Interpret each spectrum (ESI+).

{"spectrum": 1, "precursor_mz": 145.0496, "precursor_charge": "1+", "x": [71.0130, 71.0494, 81.0337, 83.0129, 83.0490, 84.9598, 85.0285, 97.0078, 97.0285, 98.9753, 99.0441, 100.0758, 101.0233, 102.9702, 109.0285, 111.0204, 116.9859, 119.0191, 120.9809, 121.9662, 122.0193, 127.0390, 134.9965, 145.0497], "intensity": [0.03, 0.26, 0.15, 0.03, 0.02, 0.10, 0.51, 0.05, 0.16, 0.03, 1.00, 0.05, 0.03, 0.03, 0.04, 0.03, 0.04, 0.02, 0.04, 0.22, 0.31, 0.23, 0.05, 0.19], "annotation": ["", "C4H7O+", "C5H5O+", "", "", "", "C4H5O2+", "", "C5H5O2+", "", "C5H7O2+", "", "", "", "C6H5O2+", "", "", "", "", "", "", "C6H7O3+", "", "C6H9O4+ precursor"]}
Call: Ion formula C6H9O4+; adduct and structure open. Retention 1.9 min.

{"spectrum": 2, "precursor_mz": 127.0390, "precursor_charge": "1+", "x": [71.0494, 81.0337, 81.0700, 83.0128, 83.0491, 84.0446, 84.9598, 85.0284, 95.0127, 97.0285, 99.0441, 100.0245, 105.0033, 109.0285, 110.0238, 116.9725, 127.0391], "intensity": [0.11, 0.35, 0.01, 0.02, 0.02, 0.02, 0.02, 0.03, 0.05, 0.03, 0.14, 0.01, 0.01, 0.56, 0.05, 0.02, 1.00], "annotation": ["C4H7O+", "C5H5O+", "", "", "", "", "", "C4H5O2+", "C5H3O2+", "C5H5O2+", "C5H7O2+", "", "", "C6H5O2+", "", "", "C6H7O3+ precursor"]}
Call: Ion formula C6H7O3+; adduct and structure open. Retention 2.1 min.

{"spectrum": 3, "precursor_mz": 145.0495, "precursor_charge": "1+", "x": [71.0131, 71.0494, 81.0337, 83.0128, 84.9598, 85.0285, 97.0077, 97.0285, 99.0441, 100.0757, 101.0233, 118.9673, 121.9662, 122.0193, 127.0390, 145.0497], "intensity": [0.02, 0.25, 0.12, 0.03, 0.02, 0.24, 0.07, 0.07, 1.00, 0.05, 0.02, 0.03, 0.24, 0.42, 0.22, 0.17], "annotation": ["", "C4H7O+", "C5H5O+", "", "", "C4H5O2+", "", "C5H5O2+", "C5H7O2+", "", "", "", "", "", "C6H7O3+", "C6H9O4+ precursor"]}
Call: Ion formula C6H9O4+; adduct and structure open. Retention 2.2 min.

{"spectrum": 4, "precursor_mz": 203.0550, "precursor_charge": "1+", "x": [71.0130, 73.0287, 75.0079, 83.0129, 84.0808, 85.0286, 89.0234, 99.0077, 101.0233, 103.0389, 111.0077, 112.1120, 113.0234, 129.0182, 129.0546, 129.1386, 147.0291, 157.0133, 157.0493, 157.0768, 171.0288, 173.0446, 175.0239, 203.0536], "intensity": [0.14, 0.41, 0.03, 0.07, 0.03, 0.04, 0.02, 0.03, 1.00, 0.02, 0.08, 0.13, 0.04, 0.50, 0.24, 0.10, 0.04, 0.72, 0.02, 0.03, 0.02, 0.02, 0.19, 0.12], "annotation": ["C3H3O2+", "C3H5O2+", "", "C4H3O2+", "", "", "", "", "C4H5O3+", "", "C5H3O3+", "", "", "C5H5O4+", "C6H9O3+", "", "C5H7O5+", "C6H5O5+", "", "", "", "", "C6H7O6+", "C8H11O6+ precursor"]}
Call: Best ion formula, uncertain: C8H11O6+. This ion alone may not settle the call. Retention 1.7 min.

{"spectrum": 5, "precursor_mz": 145.0496, "precursor_charge": "1+", "x": [71.0130, 71.0494, 81.0336, 83.0128, 85.0285, 97.0077, 97.0285, 99.0441, 100.0757, 101.0233, 105.0033, 109.0284, 113.0237, 116.9663, 117.0397, 118.9675, 121.0077, 121.0165, 121.9662, 122.0192, 127.0390, 128.9509, 130.9818, 134.0049, 135.0502, 145.0496], "intensity": [0.03, 0.24, 0.13, 0.04, 0.39, 0.06, 0.12, 1.00, 0.05, 0.02, 0.07, 0.02, 0.04, 0.03, 0.05, 0.03, 0.02, 0.03, 0.20, 0.25, 0.23, 0.02, 0.07, 0.02, 0.05, 0.18], "annotation": ["", "C4H7O+", "C5H5O+", "", "C4H5O2+", "", "C5H5O2+", "C5H7O2+", "", "", "", "", "", "", "", "", "", "", "", "", "C6H7O3+", "", "", "", "", "C6H9O4+ precursor"]}
Call: Ion formula C6H9O4+; adduct and structure open. Retention 1.6 min.

{"spectrum": 6, "precursor_mz": 121.0648, "precursor_charge": "1+", "x": [77.0387, 91.0543, 93.0699, 95.0492, 103.0543, 105.0448, 121.0648], "intensity": [0.02, 0.35, 0.45, 0.25, 0.45, 0.03, 1.00], "annotation": ["C6H5+", "C7H7+", "C7H9+", "C6H7O+", "C8H7+", "", "C8H9O+ precursor"]}
Call: Ion formula C8H9O+; adduct and structure open. Retention 1.4 min.

{"spectrum": 7, "precursor_mz": 193.0707, "precursor_charge": "1+", "x": [83.0493, 85.0286, 87.0077, 93.0336, 95.0492, 97.0285, 101.0598, 105.0335, 111.0441, 115.0391, 121.0284, 129.0546, 139.0390, 146.0603, 147.0652, 157.0496, 176.1066], "intensity": [0.63, 0.12, 0.08, 0.17, 0.89, 0.05, 0.05, 0.04, 1.00, 0.02, 0.10, 0.70, 0.30, 0.05, 0.20, 0.12, 0.04], "annotation": ["C5H7O+", "C4H5O2+", "C3H3O3+", "C6H5O+", "C6H7O+", "C5H5O2+", "C5H9O2+", "", "C6H7O2+", "C5H7O3+", "C7H5O2+", "C6H9O3+", "C7H7O3+", "", "C6H11O4+", "C7H9O4+", ""]}
Call: Putatively Quinic acid (C7H12O6, [M+H]+): C1(O)CC(O)(C(=O)O)CC(O)C1O. Class: Organic oxygen compounds / Organooxygen compounds. Retention 1.8 min.

{"spectrum": 8, "precursor_mz": 148.0604, "precursor_charge": "1+", "x": [84.0445, 85.0286, 102.0550, 130.0500, 148.0602], "intensity": [1.00, 0.02, 0.25, 0.18, 0.03], "annotation": ["C4H6NO+", "", "C4H8NO2+", "C5H8NO3+", "C5H10NO4+ precursor"]}
Call: C5H9NO4, seen as [M+H]+; assigned to glutamic acid, NC(CCC(=O)O)C(=O)O. Class: Carboxylic acids and derivatives. Retention 1.4 min.
Candidates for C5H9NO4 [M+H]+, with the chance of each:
0.94 glutamic acid, NC(CCC(=O)O)C(=O)O
0.06 none of these

{"spectrum": 9, "precursor_mz": 261.0580, "precursor_charge": "1+", "x": [84.0444, 119.0191, 169.0108, 181.0472, 183.0264, 196.9772, 214.9876, 229.0316, 242.9825, 243.0477, 261.0582], "intensity": [0.04, 0.01, 0.01, 0.02, 0.01, 0.06, 0.08, 0.04, 0.03, 0.33, 1.00], "annotation": ["", "", "", "C7H10NaO4+", "", "", "", "C7H10NaO7+", "", "C8H12NaO7+", "C8H14NaO8+ precursor"]}
Call: Likely formula C8H14O8 ([M+Na]+, ion C8H14NaO8+). Retention 1.4 min.

{"spectrum": 10, "precursor_mz": 127.0390, "precursor_charge": "1+", "x": [71.0130, 71.0494, 73.0286, 74.0021, 77.0075, 81.0337, 83.0073, 83.0128, 83.0493, 84.0444, 84.0808, 85.0285, 88.9685, 89.0072, 90.0150, 91.0046, 92.0125, 95.0071, 95.0128, 97.0284, 98.0125, 98.9754, 98.9841, 99.0203, 99.0441, 100.0244, 104.0124, 105.0029, 109.0285, 110.0237, 113.0177, 116.9722, 116.9858, 118.0100, 122.0230, 127.0391], "intensity": [0.02, 0.13, 0.04, 0.03, 0.02, 0.46, 0.13, 0.03, 0.02, 0.02, 0.03, 0.05, 0.02, 0.06, 0.04, 0.02, 0.09, 0.07, 0.08, 0.07, 0.06, 0.06, 0.01, 0.01, 0.20, 0.03, 0.21, 0.05, 0.64, 0.04, 0.17, 0.01, 0.09, 0.02, 0.05, 1.00], "annotation": ["", "C4H7O+", "C3H5O2+", "", "", "C5H5O+", "", "C4H3O2+", "", "", "", "C4H5O2+", "", "", "", "", "", "", "C5H3O2+", "C5H5O2+", "", "", "", "", "C5H7O2+", "", "", "", "C6H5O2+", "", "", "", "", "", "", "C6H7O3+ precursor"]}
Call: Ion formula C6H7O3+; adduct and structure open. Retention 1.6 min.

{"spectrum": 11, "precursor_mz": 121.0648, "precursor_charge": "1+", "x": [77.0387, 91.0543, 93.0336, 93.0700, 95.0492, 103.0543, 105.0449, 111.0441, 121.0649], "intensity": [0.02, 0.33, 0.02, 0.45, 0.24, 0.44, 0.03, 0.02, 1.00], "annotation": ["C6H5+", "C7H7+", "", "C7H9+", "C6H7O+", "C8H7+", "", "", "C8H9O+ precursor"]}
Call: Ion formula C8H9O+; adduct and structure open. Retention 1.9 min.

{"spectrum": 12, "precursor_mz": 121.0648, "precursor_charge": "1+", "x": [77.0387, 91.0543, 93.0699, 95.0491, 103.0542, 105.0447, 121.0648], "intensity": [0.02, 0.35, 0.45, 0.25, 0.46, 0.03, 1.00], "annotation": ["C6H5+", "C7H7+", "C7H9+", "C6H7O+", "C8H7+", "", "C8H9O+ precursor"]}
Call: Ion formula C8H9O+; adduct and structure open. Possibly formed in the source. Retention 1.5 min.

{"spectrum": 13, "precursor_mz": 127.0390, "precursor_charge": "1+", "x": [71.0495, 81.0337, 81.0702, 83.0129, 83.0493, 84.0445, 84.0809, 84.9597, 85.0285, 95.0128, 97.0285, 98.9843, 99.0441, 100.0244, 105.0032, 109.0285, 110.0238, 116.9725, 127.0391], "intensity": [0.13, 0.48, 0.02, 0.05, 0.02, 0.02, 0.03, 0.02, 0.07, 0.10, 0.06, 0.01, 0.17, 0.02, 0.02, 0.58, 0.04, 0.02, 1.00], "annotation": ["C4H7O+", "C5H5O+", "", "C4H3O2+", "", "", "", "", "C4H5O2+", "", "", "", "C5H7O2+", "", "", "C6H5O2+", "", "", "C6H7O3+ precursor"]}
Call: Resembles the [M+H]+ spectrum of a known compound (Cc1cc(O)c(C)o1, m/z 113.0597); the precursor differs by +O -H2. Formula C6H6O3, [M+H]+. Treat the relationship as a lead only. Retention 1.7 min.

{"spectrum": 14, "precursor_mz": 182.0813, "precursor_charge": "1+", "x": [91.0543, 95.0492, 119.0492, 123.0441, 136.0758, 147.0441, 165.0548, 182.0812], "intensity": [0.20, 0.08, 0.35, 0.48, 1.00, 0.18, 0.33, 0.03], "annotation": ["C7H7+", "C6H7O+", "C8H7O+", "C7H7O2+", "C8H10NO+", "C9H7O2+", "C9H9O3+", "C9H12NO3+ precursor"]}
Call: Ion formula C9H12NO3+; adduct and structure open. Class: Carboxylic acids and derivatives. Retention 2.1 min.

{"spectrum": 15, "precursor_mz": 145.0496, "precursor_charge": "1+", "x": [71.0131, 71.0495, 81.0337, 83.0129, 84.9597, 85.0285, 97.0078, 97.0285, 99.0441, 100.0757, 101.0234, 103.9555, 116.9860, 118.9676, 121.9662, 122.0193, 127.0390, 134.9966, 145.0497], "intensity": [0.03, 0.26, 0.12, 0.03, 0.03, 0.27, 0.08, 0.08, 1.00, 0.04, 0.02, 0.02, 0.03, 0.03, 0.26, 0.41, 0.23, 0.03, 0.18], "annotation": ["", "C4H7O+", "C5H5O+", "", "", "C4H5O2+", "", "C5H5O2+", "C5H7O2+", "", "", "", "", "", "", "", "C6H7O3+", "", "C6H9O4+ precursor"]}
Call: Ion formula C6H9O4+; adduct and structure open. Retention 2.0 min.

{"spectrum": 16, "precursor_mz": 221.0923, "precursor_charge": "1+", "x": [94.0652, 130.0652, 132.0444, 148.0757, 157.0762, 158.0602, 175.0867, 176.0705, 186.0553, 203.0817, 204.0657, 221.0924], "intensity": [0.03, 0.44, 0.23, 0.03, 0.21, 0.70, 1.00, 0.02, 0.02, 0.04, 0.04, 0.19], "annotation": ["", "C9H8N+", "C8H6NO+", "", "C10H9N2+", "C10H8NO+", "C10H11N2O+", "", "", "C11H11N2O2+", "", "C11H13N2O3+ precursor"]}
Call: Likely formula C11H12N2O3 ([M+H]+, ion C11H13N2O3+). Class: Indoles and derivatives. Retention 2.0 min.
Candidates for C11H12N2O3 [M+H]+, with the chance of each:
0.38 Oxindolylalanine, NC(CC1C(=O)Nc2ccccc21)C(=O)O
0.04 O=C(O)C1CC2c3ccccc3NOC2N1
0.04 2-(3-amino-2-oxo-3,4-dihydro-1H-quinolin-4-yl)acetic acid, NC1C(=O)Nc2ccccc2C1CC(=O)O
0.03 O=C(O)C1CC2(O)c3ccccc3NC2N1
0.51 none of these

{"spectrum": 17, "precursor_mz": 261.0579, "precursor_charge": "1+", "x": [181.0464, 183.0262, 229.0323, 243.0476, 261.0580], "intensity": [0.03, 0.01, 0.02, 0.41, 1.00], "annotation": ["C7H10NaO4+", "", "", "C8H12NaO7+", "C8H14NaO8+ precursor"]}
Call: Likely formula C8H14O8 ([M+Na]+, ion C8H14NaO8+). Retention 1.6 min.

{"spectrum": 18, "precursor_mz": 157.0496, "precursor_charge": "1+", "x": [73.0287, 83.0493, 85.0285, 93.0335, 95.0492, 105.0448, 111.0441, 121.0285, 139.0390], "intensity": [0.03, 0.46, 0.04, 0.12, 1.00, 0.03, 0.38, 0.09, 0.06], "annotation": ["", "C5H7O+", "C4H5O2+", "C6H5O+", "C6H7O+", "", "C6H7O2+", "C7H5O2+", "C7H7O3+"]}
Call: Ion formula C7H9O4+; adduct and structure open. Possibly formed in the source. Retention 1.8 min.

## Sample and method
Organism or sample type: Solanum lycopersicum
Acquired on: Q Exactive
Study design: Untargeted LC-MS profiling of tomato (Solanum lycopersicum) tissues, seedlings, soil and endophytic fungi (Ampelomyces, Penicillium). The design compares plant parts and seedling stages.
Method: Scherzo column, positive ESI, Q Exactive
Extract: methanol-water (1:1)
Time: 3 days post planting
Material: Seedling
Dataset: Tomato Endophyte Positive Mode
Tags: Tomato, Endophyte
Accession: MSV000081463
